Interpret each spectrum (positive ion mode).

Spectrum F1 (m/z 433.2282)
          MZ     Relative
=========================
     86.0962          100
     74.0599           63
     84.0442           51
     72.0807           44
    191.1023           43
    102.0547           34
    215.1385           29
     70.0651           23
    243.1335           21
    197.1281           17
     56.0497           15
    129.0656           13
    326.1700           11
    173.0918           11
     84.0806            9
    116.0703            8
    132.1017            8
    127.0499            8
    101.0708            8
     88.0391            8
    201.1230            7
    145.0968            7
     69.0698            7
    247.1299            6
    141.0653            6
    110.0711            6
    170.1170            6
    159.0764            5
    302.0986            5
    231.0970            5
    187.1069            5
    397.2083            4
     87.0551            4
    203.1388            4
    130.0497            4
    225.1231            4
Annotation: C18H33N4O8+; most likely C18H32N4O8 as [M+H]+. No structure assigned. Likely class: Polypeptides. Retention 119 s.
Peak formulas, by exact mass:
397.2083: C18H29N4O6+ (2 H2O lost)
326.1700: C15H24N3O5+ (C3H9NO3 lost)
243.1335: C11H19N2O4+ (C7H14N2O4 lost)
231.0970: C9H15N2O5+
225.1231: C11H17N2O3+
215.1385: C10H19N2O3+
203.1388: C9H19N2O3+
201.1230: C9H17N2O3+
197.1281: C10H17N2O2+
191.1023: C7H15N2O4+
187.1069: C8H15N2O3+
173.0918: C7H13N2O3+
170.1170: C9H16NO2+
159.0764: C6H11N2O3+
145.0968: C6H13N2O2+
141.0653: C6H9N2O2+
132.1017: C6H14NO2+
130.0497: C5H8NO3+
129.0656: C5H9N2O2+
127.0499: C5H7N2O2+
116.0703: C5H10NO2+
110.0711: C5H8N3+
102.0547: C4H8NO2+
101.0708: C4H9N2O+
88.0391: C3H6NO2+
87.0551: C3H7N2O+
86.0962: C5H12N+
84.0806: C5H10N+
84.0442: C4H6NO+
74.0599: C3H8NO+
72.0807: C4H10N+
70.0651: C4H8N+
69.0698: C5H9+
56.0497: C3H6N+

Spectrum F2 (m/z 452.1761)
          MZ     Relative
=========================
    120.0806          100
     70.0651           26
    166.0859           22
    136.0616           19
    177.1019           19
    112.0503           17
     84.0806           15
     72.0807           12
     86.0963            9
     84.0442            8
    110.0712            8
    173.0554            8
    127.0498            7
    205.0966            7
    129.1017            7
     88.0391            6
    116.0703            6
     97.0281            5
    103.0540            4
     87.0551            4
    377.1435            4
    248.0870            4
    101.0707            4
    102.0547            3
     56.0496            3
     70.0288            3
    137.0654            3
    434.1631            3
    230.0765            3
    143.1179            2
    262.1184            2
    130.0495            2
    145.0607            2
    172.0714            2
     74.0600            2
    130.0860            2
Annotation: C19H26N5O8+; most likely C19H25N5O8 as [M+H]+. No structure assigned. Likely class: Polypeptides. Retention 86 s.
Possible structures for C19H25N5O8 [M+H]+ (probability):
NCC(=O)NC(Cc1ccccc1)C(=O)NCC(=O)NC(CC(=O)O)C(=O)NCC(=O)O (in silico), p=6%
NC(CC(=O)O)C(=O)NCC(=O)NCC(=O)NC(Cc1ccccc1)C(=O)NCC(=O)O, p=4%
something else, p=90%
Peak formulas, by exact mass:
205.0966: C11H13N2O2+
177.1019: C10H13N2O+
173.0554: C6H9N2O4+
166.0859: C9H12NO2+
136.0616: C5H6N5+
129.1017: C6H13N2O+
127.0498: C5H7N2O2+
120.0806: C8H10N+
116.0703: C5H10NO2+
112.0503: C4H6N3O+
110.0712: C5H8N3+
103.0540: C8H7+
97.0281: C5H5O2+
88.0391: C3H6NO2+
87.0551: C3H7N2O+
86.0963: C5H12N+
84.0806: C5H10N+
84.0442: C4H6NO+
72.0807: C4H10N+
70.0651: C4H8N+

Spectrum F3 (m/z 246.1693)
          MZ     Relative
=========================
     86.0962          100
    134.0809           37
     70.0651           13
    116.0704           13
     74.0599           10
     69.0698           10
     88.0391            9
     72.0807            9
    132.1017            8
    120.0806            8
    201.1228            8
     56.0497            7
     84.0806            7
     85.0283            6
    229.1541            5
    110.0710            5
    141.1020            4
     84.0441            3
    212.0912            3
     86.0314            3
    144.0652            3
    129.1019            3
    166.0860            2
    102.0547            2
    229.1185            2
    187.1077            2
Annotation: The ion is C12H24NO4+. Likely class: Carboxylic acids and derivatives. Retention 113 s.
Peak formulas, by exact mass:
134.0809: C5H12NO3+ (C7H12O lost)
132.1017: C6H14NO2+ (C6H10O2 lost)
120.0806: C8H10N+ (C4H14O4 lost)
116.0704: C5H10NO2+ (C7H14O2 lost)
88.0391: C3H6NO2+ (C9H18O2 lost)
86.0962: C5H12N+ (C7H12O4 lost)
85.0283: C4H5O2+ (C8H19NO2 lost)
84.0806: C5H10N+ (C7H14O4 lost)
74.0599: C3H8NO+ (C9H16O3 lost)
72.0807: C4H10N+ (C8H14O4 lost)
70.0651: C4H8N+ (C8H16O4 lost)
69.0698: C5H9+ (C7H15NO4 lost)
56.0497: C3H6N+ (C9H18O4 lost)

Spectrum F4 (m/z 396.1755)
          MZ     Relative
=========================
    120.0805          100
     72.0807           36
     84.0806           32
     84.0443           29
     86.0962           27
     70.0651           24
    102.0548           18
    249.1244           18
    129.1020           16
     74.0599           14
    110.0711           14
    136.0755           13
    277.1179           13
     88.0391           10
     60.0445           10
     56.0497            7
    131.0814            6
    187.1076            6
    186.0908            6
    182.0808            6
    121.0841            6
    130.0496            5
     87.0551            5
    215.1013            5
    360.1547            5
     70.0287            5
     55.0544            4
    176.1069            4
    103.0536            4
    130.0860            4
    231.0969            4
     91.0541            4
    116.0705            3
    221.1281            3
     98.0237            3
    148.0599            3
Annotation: C18H26N3O7+; most likely C18H25N3O7 as [M+H]+. No structure assigned. Retention 94 s.
Peak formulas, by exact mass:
360.1547: C18H22N3O5+ (2 H2O lost)
277.1179: C14H17N2O4+ (C4H9NO3 lost)
215.1013: C9H15N2O4+ (C9H11NO3 lost)
187.1076: C8H15N2O3+
186.0908: C12H12NO+
182.0808: C9H12NO3+
176.1069: C11H14NO+
136.0755: C8H10NO+
131.0814: C5H11N2O2+
130.0496: C5H8NO3+
129.1020: C6H13N2O+
120.0805: C8H10N+
110.0711: C5H8N3+
102.0548: C4H8NO2+
88.0391: C3H6NO2+
87.0551: C3H7N2O+
86.0962: C5H12N+
84.0806: C5H10N+
84.0443: C4H6NO+
74.0599: C3H8NO+
72.0807: C4H10N+
70.0651: C4H8N+
70.0287: C3H4NO+
60.0445: C2H6NO+
56.0497: C3H6N+
55.0544: C4H7+

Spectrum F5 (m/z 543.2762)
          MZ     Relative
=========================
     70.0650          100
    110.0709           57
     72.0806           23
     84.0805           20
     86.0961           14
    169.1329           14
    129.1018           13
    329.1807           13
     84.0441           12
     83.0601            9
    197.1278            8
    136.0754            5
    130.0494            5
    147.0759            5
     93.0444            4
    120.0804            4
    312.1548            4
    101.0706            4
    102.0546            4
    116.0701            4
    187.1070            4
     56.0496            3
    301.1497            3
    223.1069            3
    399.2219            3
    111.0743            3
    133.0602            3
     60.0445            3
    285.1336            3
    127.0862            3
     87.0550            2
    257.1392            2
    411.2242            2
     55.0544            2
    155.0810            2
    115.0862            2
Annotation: C23H39N6O9+; most likely C23H38N6O9 as [M+H]+. No structure assigned. Likely class: Polypeptides. Retention 124 s.
Possible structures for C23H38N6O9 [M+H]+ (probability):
CC(C)C(N)C(=O)NC(CC(=O)O)C(=O)N1CCCC1C(=O)NC(C(=O)NC(CC(N)=O)C(=O)O)C(C)C (in silico), p=15%
something else, p=85%
Peak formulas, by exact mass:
197.1278: C10H17N2O2+
169.1329: C9H17N2O+
147.0759: C5H11N2O3+
136.0754: C8H10NO+
130.0494: C5H8NO3+
129.1018: C6H13N2O+
110.0709: C5H8N3+
93.0444: C5H5N2+
86.0961: C5H12N+
84.0805: C5H10N+
84.0441: C4H6NO+
83.0601: C4H7N2+
72.0806: C4H10N+
70.0650: C4H8N+

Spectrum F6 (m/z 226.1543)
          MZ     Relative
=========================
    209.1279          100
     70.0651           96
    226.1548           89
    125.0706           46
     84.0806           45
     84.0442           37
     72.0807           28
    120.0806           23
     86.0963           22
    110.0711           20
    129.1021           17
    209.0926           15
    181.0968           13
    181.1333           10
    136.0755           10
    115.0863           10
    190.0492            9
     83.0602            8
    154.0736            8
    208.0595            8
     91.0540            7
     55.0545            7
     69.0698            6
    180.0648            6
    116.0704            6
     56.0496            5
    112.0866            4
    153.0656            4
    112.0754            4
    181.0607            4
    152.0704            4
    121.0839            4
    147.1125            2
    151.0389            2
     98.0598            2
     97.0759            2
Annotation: C11H20N3O2+; most likely C11H19N3O2 as [M+H]+. No structure assigned. Retention 116 s.
Possible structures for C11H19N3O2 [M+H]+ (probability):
NCCCCC1NC(=O)C2CCCN2C1=O, p=25%
something else, p=75%
Peak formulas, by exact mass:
226.1548: precursor
209.1279: C11H17N2O2+ (NH3 lost)
181.1333: C10H17N2O+ (CH3NO lost)
181.0968: C9H13N2O2+ (C2H7N lost)
153.0656: C7H9N2O2+ (C4H11N lost)
152.0704: C8H10NO2+ (C3H10N2 lost)
136.0755: C8H10NO+ (C3H10N2O lost)
129.1021: C6H13N2O+ (C5H7NO lost)
125.0706: C6H9N2O+ (C5H11NO lost)
120.0806: C8H10N+ (C3H10N2O2 lost)
116.0704: C5H10NO2+ (C6H10N2 lost)
115.0863: C5H11N2O+ (C6H9NO lost)
112.0866: C5H10N3+ (C6H10O2 lost)
110.0711: C5H8N3+ (C6H12O2 lost)
91.0540: C7H7+ (C4H13N3O2 lost)
86.0963: C5H12N+ (C6H8N2O2 lost)
84.0806: C5H10N+ (C6H10N2O2 lost)
84.0442: C4H6NO+ (C7H14N2O lost)
83.0602: C4H7N2+ (C7H13NO2 lost)
72.0807: C4H10N+ (C7H10N2O2 lost)
70.0651: C4H8N+ (C7H12N2O2 lost)
69.0698: C5H9+ (C6H11N3O2 lost)
56.0496: C3H6N+ (C8H14N2O2 lost)
55.0545: C4H7+ (C7H13N3O2 lost)

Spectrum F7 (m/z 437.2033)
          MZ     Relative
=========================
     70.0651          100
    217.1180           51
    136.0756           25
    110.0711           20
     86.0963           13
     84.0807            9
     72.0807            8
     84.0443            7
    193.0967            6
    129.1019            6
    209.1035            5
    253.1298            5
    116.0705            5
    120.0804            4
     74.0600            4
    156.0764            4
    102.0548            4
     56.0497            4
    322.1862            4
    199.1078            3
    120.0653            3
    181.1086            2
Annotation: C20H29N4O7+; most likely C20H28N4O7 as [M+H]+. No structure assigned. Likely class: Polypeptides. Retention 111 s.
Possible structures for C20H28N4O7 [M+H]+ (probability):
CC(O)C(NC(=O)C1CCCN1C(=O)C(Cc1ccc(O)cc1)NC(=O)CN)C(=O)O (in silico), p=19%
something else, p=81%
Peak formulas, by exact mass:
253.1298: C11H17N4O3+ (C9H12O4 lost)
217.1180: C9H17N2O4+
209.1035: C9H13N4O2+
193.0967: C10H13N2O2+
136.0756: C8H10NO+
129.1019: C6H13N2O+
120.0804: C8H10N+
116.0705: C5H10NO2+
110.0711: C5H8N3+
86.0963: C5H12N+
84.0807: C5H10N+
84.0443: C4H6NO+
74.0600: C3H8NO+
72.0807: C4H10N+
70.0651: C4H8N+

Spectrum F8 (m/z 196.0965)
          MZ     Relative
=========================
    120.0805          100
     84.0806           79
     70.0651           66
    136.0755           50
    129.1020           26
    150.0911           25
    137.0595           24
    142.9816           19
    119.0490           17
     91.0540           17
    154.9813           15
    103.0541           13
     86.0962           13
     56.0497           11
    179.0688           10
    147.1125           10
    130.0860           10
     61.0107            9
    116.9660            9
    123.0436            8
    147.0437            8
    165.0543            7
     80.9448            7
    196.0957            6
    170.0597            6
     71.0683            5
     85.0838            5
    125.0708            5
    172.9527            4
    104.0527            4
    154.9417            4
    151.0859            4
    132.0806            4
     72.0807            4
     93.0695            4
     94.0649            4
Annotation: The ion is C10H14NO3+. Retention 83 s.
Peak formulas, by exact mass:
196.0957: precursor
165.0543: C9H9O3+ (CH5N lost)
150.0911: C9H12NO+ (CH2O2 lost)
147.0437: C9H7O2+ (CH7NO lost)
137.0595: C8H9O2+ (C2H5NO lost)
136.0755: C8H10NO+ (C2H4O2 lost)
132.0806: C9H10N+ (CH2O2 + H2O lost)
130.0860: C6H12NO2+ (C4H2O lost)
123.0436: C7H7O2+ (C3H7NO lost)
120.0805: C8H10N+ (C2H4O3 lost)
119.0490: C8H7O+ (C2H7NO2 lost)
103.0541: C8H7+ (C2H7NO3 lost)
91.0540: C7H7+ (C3H7NO3 lost)
84.0806: C5H10N+ (C5H4O3 lost)
70.0651: C4H8N+ (C6H6O3 lost)
56.0497: C3H6N+ (C7H8O3 lost)

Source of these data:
Organism: Mus musculus
Instrument: Q Exactive
Treatment: uninfected control
Material: small intestine tissue
Distance from anus: 50 cm
Health: healthy
Time: 12 days post infection
Setting: duodenum
Method: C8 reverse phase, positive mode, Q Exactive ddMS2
Dataset: Mice GIMap Small-Intestine Positive
MassIVE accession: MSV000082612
